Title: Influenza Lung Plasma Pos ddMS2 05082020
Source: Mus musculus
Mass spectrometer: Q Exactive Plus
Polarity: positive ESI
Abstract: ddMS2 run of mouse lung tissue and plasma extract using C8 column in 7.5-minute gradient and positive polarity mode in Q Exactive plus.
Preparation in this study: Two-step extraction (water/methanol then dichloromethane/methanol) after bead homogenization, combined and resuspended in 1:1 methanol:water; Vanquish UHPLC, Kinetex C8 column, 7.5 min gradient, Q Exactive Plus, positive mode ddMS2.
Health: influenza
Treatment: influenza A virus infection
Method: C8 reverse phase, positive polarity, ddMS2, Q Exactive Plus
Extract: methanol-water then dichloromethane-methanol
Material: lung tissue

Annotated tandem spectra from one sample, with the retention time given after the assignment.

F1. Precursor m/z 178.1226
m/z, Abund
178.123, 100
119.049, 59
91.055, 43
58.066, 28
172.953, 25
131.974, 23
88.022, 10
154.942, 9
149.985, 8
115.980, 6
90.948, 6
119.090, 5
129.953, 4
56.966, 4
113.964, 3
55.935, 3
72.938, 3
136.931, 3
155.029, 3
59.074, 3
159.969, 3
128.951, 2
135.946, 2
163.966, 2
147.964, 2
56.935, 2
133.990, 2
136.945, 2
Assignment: Ion formula C11H16NO+; adduct and structure open. It comes off at 2.0 min.
Ranked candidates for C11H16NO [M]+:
(2-formylphenyl)methyl-trimethylazanium, C[N+](C)(C)Cc1ccccc1C=O, p=0.30
(3-formylphenyl)methyl-trimethylazanium, C[N+](C)(C)Cc1cccc(C=O)c1, p=0.27
trimethyl(phenacyl)azanium, C[N+](C)(C)CC(=O)c1ccccc1, p=0.10
(4-formylphenyl)methyl-trimethylazanium, C[N+](C)(C)Cc1ccc(C=O)cc1, p=0.08
other, p=0.25
Assigned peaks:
178.123 = C11H16NO+ precursor
119.049 = C8H7O+
91.055 = C7H7+
58.066 = C3H8N+

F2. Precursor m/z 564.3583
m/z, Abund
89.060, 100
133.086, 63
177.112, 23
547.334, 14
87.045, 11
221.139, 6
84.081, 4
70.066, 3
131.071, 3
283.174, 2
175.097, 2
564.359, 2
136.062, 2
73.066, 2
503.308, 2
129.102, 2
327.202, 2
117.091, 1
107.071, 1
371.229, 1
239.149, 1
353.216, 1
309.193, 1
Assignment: [M+NH4]+, C24H50O13, C(COCCOCCOCCOCCOCCOCCO)OCCOCCOCCOCCOCCO, dodecaethylene glycol [level 2]. Compound class: Organic oxygen compounds > Organooxygen compounds. It comes off at 2.3 min.
Assigned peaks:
564.359 = C24H54NO13+ precursor
547.334 = C24H51O13+
309.193 = C14H29O7+ (piece *CCOCCOCCOCCOCCOCCOCCO)
221.139 = C10H21O5+ (piece *CCOCCOCCOCCOCCO)
177.112 = C8H17O4+ (piece *CCOCCOCCOCCO)
175.097 = C8H15O4+
133.086 = C6H13O3+ (piece *CCOCCOCCO)
131.071 = C6H11O3+
117.091 = C6H13O2+
89.060 = C4H9O2+ (piece *CCOCCO)
87.045 = C4H7O2+
73.066 = C4H9O+

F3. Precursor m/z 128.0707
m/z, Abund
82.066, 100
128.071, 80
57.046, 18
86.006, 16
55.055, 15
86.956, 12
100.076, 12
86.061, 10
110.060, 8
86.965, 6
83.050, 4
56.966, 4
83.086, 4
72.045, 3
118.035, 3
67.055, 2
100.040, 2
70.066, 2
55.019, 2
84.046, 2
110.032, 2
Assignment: Ion formula C6H10NO2+; adduct and structure open. It comes off at 1.0 min.
Assigned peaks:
128.071 = C6H10NO2+ precursor
110.060 = C6H8NO+
100.076 = C5H10NO+
86.061 = C4H8NO+
83.050 = C5H7O+
82.066 = C5H8N+
55.055 = C4H7+

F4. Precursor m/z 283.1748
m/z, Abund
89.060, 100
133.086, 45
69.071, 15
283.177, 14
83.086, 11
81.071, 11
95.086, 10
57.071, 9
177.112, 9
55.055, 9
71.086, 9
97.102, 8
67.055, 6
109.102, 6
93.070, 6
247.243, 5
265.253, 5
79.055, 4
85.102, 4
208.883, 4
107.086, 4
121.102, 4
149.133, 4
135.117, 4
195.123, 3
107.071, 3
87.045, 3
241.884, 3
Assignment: Hexaethylene glycol, OCCOCCOCCOCCOCCOCCO; C12H26O7, [M+H]+. No standard was run. Class: Organooxygen compounds. It comes off at 2.1 min.
Ranked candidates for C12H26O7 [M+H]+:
Hexaethylene glycol, OCCOCCOCCOCCOCCOCCO, p=0.93
other, p=0.07
Assigned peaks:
283.177 = C12H27O7+ precursor
177.112 = C8H17O4+ (piece *CCOCCOCCOCCO)
133.086 = C6H13O3+ (piece *CCOCCOCCO)
109.102 = C8H13+
107.086 = C8H11+
97.102 = C7H13+
95.086 = C7H11+
93.070 = C7H9+
89.060 = C4H9O2+ (piece *CCOCCO)
85.102 = C6H13+
83.086 = C6H11+
81.071 = C6H9+
79.055 = C6H7+
71.086 = C5H11+
69.071 = C5H9+
67.055 = C5H7+
57.071 = C4H9+
55.055 = C4H7+

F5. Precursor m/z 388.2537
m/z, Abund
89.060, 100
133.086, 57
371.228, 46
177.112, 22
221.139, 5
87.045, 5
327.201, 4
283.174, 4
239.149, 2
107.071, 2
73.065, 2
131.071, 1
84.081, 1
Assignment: Octaethylene glycol, OCCOCCOCCOCCOCCOCCOCCOCCO; C16H34O9, [M+NH4]+. No standard was run. Class: Organooxygen compounds. It comes off at 2.2 min.
Ranked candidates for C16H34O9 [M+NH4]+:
Octaethylene glycol, OCCOCCOCCOCCOCCOCCOCCOCCO, p=0.92
other, p=0.08
Assigned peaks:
177.112 = C8H17O4+ (piece *CCOCCOCCOCCO)
133.086 = C6H13O3+ (piece *CCOCCOCCO)
89.060 = C4H9O2+ (piece *CCOCCO)
87.045 = C4H7O2+

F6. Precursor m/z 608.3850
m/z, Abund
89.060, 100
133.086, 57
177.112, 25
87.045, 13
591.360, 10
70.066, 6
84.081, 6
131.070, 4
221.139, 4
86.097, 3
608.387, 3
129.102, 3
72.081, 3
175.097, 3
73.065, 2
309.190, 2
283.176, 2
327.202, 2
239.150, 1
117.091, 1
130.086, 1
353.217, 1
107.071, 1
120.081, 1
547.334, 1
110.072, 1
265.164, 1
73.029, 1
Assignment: Ion formula C26H58NO14+; adduct and structure open. Class: Organooxygen compounds. It comes off at 2.3 min.
Assigned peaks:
608.387 = C26H58NO14+ precursor
591.360 = C26H55O14+
221.139 = C10H21O5+
177.112 = C8H17O4+
133.086 = C6H13O3+
131.070 = C6H11O3+
89.060 = C4H9O2+
87.045 = C4H7O2+

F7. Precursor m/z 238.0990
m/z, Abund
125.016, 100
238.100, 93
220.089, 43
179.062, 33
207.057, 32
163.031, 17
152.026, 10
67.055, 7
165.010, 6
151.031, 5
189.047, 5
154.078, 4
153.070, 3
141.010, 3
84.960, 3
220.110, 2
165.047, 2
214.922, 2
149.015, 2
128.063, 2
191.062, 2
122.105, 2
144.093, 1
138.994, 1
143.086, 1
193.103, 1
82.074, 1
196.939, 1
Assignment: Ketamine, CNC1(c2ccccc2Cl)CCCCC1=O; C13H16ClNO, [M+H]+. No standard was run. Class: Benzene and substituted derivatives. It comes off at 1.4 min.
Ranked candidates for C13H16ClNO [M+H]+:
Ketamine, CNC1(c2ccccc2Cl)CCCCC1=O, p=0.96
other, p=0.04
Assigned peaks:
238.100 = C13H17ClNO+ precursor
220.089 = C13H15ClN+
207.057 = C12H12ClO+
189.047 = C12H10Cl+
179.062 = C11H12Cl+
165.010 = C9H6ClO+
163.031 = C10H8Cl+
152.026 = C8H7ClN+
151.031 = C9H8Cl+
125.016 = C7H6Cl+ chlorobenzyl
67.055 = C5H7+

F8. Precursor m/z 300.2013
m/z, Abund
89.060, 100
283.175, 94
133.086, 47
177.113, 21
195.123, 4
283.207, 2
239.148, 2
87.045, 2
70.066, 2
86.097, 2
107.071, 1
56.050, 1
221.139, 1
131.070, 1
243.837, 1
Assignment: Hexaethylene glycol, OCCOCCOCCOCCOCCOCCO; C12H26O7, [M+NH4]+. No standard was run. Class: Organooxygen compounds. It comes off at 2.2 min.
Ranked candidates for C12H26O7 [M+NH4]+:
Hexaethylene glycol, OCCOCCOCCOCCOCCOCCO, p=0.94
other, p=0.06
Assigned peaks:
195.123 = C8H19O5+ (piece *OCCOCCOCCOCCO)
133.086 = C6H13O3+ (piece *CCOCCOCCO)
89.060 = C4H9O2+ (piece *CCOCCO)

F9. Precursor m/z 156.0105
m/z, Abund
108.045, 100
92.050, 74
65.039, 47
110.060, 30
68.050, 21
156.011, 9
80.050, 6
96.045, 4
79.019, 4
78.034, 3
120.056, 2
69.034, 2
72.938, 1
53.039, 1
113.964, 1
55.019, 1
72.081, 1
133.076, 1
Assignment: Ion formula C6H6NO2S+; adduct and structure open. Class: Benzene and substituted derivatives. It comes off at 2.4 min.
Assigned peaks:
156.011 = C6H6NO2S+ precursor
108.045 = C6H6NO+
96.045 = C5H6NO+
92.050 = C6H6N+
80.050 = C5H6N+
68.050 = C4H6N+
65.039 = C5H5+

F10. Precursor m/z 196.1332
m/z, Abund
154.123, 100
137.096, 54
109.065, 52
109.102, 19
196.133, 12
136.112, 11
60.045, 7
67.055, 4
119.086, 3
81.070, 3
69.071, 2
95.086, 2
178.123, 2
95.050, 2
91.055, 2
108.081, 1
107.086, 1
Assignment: Ion formula C11H18NO2+; adduct and structure open. It comes off at 2.4 min.
Assigned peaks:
196.133 = C11H18NO2+ precursor
154.123 = C9H16NO+
137.096 = C9H13O+
136.112 = C9H14N+
109.102 = C8H13+
109.065 = C7H9O+
60.045 = C2H6NO+

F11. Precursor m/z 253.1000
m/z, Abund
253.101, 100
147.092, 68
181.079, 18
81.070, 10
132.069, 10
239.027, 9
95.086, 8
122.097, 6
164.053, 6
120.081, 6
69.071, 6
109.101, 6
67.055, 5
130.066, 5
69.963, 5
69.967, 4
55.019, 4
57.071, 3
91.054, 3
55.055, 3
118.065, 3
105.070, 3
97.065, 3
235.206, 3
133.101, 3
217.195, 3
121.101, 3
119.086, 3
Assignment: C12H17N2O2S+; most likely C12H16N2O2S as [M+H]+. No structure assigned. Class: Benzene and substituted derivatives. It comes off at 2.3 min.
Assigned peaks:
253.101 = C12H17N2O2S+ precursor
181.079 = C9H13N2S+
164.053 = C9H10NS+
147.092 = C9H11N2+
133.101 = C10H13+
132.069 = C8H8N2+•
130.066 = C9H8N+
122.097 = C8H12N+
121.101 = C9H13+
120.081 = C8H10N+
118.065 = C8H8N+
109.101 = C8H13+
105.070 = C8H9+
97.065 = C6H9O+
95.086 = C7H11+
91.054 = C7H7+
81.070 = C6H9+
69.071 = C5H9+
67.055 = C5H7+
57.071 = C4H9+
55.055 = C4H7+
55.019 = C3H3O+

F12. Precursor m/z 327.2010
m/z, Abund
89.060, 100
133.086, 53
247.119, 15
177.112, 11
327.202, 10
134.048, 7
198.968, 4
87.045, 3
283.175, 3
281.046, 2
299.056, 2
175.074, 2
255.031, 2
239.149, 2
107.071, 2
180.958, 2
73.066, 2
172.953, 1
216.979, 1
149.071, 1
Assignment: heptaethylene glycol, OCCOCCOCCOCCOCCOCCOCCO; C14H30O8, [M+H]+. No standard was run. Class: Organooxygen compounds. It comes off at 2.2 min.
Ranked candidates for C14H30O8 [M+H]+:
heptaethylene glycol, OCCOCCOCCOCCOCCOCCOCCO, p=0.96
other, p=0.04
Assigned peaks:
327.202 = C14H31O8+ precursor
247.119 = C11H19O6+
177.112 = C8H17O4+ (piece *CCOCCOCCOCCO)
133.086 = C6H13O3+ (piece *CCOCCOCCO)
89.060 = C4H9O2+ (piece *CCOCCO)

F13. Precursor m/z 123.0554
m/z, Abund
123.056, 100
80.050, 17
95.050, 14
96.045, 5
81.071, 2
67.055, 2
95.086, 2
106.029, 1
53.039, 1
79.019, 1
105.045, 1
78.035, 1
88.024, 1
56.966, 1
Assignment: Tentative: Nicotinamide (C6H6N2O, [M+H]+), N=C(O)c1cccnc1, or a close isomer. The spectrum does not separate it from Isonicotinamide (NC(=O)c1ccncc1). (Organoheterocyclic compounds / Pyridines and derivatives). It comes off at 2.4 min.
Assigned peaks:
123.056 = C6H7N2O+ precursor
106.029 = C6H4NO+
105.045 = C6H5N2+
96.045 = C5H6NO+
80.050 = C5H6N+
78.035 = C5H4N+
53.039 = C4H5+

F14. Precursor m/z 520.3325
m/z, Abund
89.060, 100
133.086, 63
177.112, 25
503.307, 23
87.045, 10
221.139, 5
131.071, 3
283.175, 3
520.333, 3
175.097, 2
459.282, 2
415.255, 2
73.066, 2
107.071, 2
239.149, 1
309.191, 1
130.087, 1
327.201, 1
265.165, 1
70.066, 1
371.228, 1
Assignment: undecaethylene glycol, C22H46O12, [M+NH4]+, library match (level 2). SMILES OCCOCCOCCOCCOCCOCCOCCOCCOCCOCCOCCO. Class: Organooxygen compounds. It comes off at 2.3 min.
Assigned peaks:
520.333 = C22H50NO12+ precursor
503.307 = C22H47O12+
221.139 = C10H21O5+ (piece *CCOCCOCCOCCOCCO)
177.112 = C8H17O4+ (piece *CCOCCOCCOCCO)
175.097 = C8H15O4+
133.086 = C6H13O3+ (piece *CCOCCOCCO)
131.071 = C6H11O3+
89.060 = C4H9O2+ (piece *CCOCCO)
87.045 = C4H7O2+
73.066 = C4H9O+

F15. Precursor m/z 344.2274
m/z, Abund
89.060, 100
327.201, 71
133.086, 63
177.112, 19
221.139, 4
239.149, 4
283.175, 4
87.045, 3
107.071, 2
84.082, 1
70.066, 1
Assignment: heptaethylene glycol, OCCOCCOCCOCCOCCOCCOCCO; C14H30O8, [M+NH4]+. No standard was run. Class: Organooxygen compounds. It comes off at 2.1 min.
Ranked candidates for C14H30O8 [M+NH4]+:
heptaethylene glycol, OCCOCCOCCOCCOCCOCCOCCO, p=0.96
other, p=0.04
Assigned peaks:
239.149 = C10H23O6+ (piece *OCCOCCOCCOCCOCCO)
177.112 = C8H17O4+ (piece *CCOCCOCCOCCO)
133.086 = C6H13O3+ (piece *CCOCCOCCO)
89.060 = C4H9O2+ (piece *CCOCCO)

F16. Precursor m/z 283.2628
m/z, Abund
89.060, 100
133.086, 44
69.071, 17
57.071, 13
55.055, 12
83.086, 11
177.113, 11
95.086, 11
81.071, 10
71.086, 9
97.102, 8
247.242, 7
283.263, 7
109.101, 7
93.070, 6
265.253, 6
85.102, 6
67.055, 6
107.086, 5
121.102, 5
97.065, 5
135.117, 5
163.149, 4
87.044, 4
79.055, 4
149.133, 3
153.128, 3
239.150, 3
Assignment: Ion formula C18H35O2+; adduct and structure open. It comes off at 2.1 min.
Assigned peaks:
283.263 = C18H35O2+ precursor
265.253 = C18H33O+
247.242 = C18H31+
135.117 = C10H15+
121.102 = C9H13+
109.101 = C8H13+
107.086 = C8H11+
97.102 = C7H13+
97.065 = C6H9O+
95.086 = C7H11+
93.070 = C7H9+
85.102 = C6H13+
83.086 = C6H11+
81.071 = C6H9+
71.086 = C5H11+
69.071 = C5H9+
67.055 = C5H7+
57.071 = C4H9+
55.055 = C4H7+
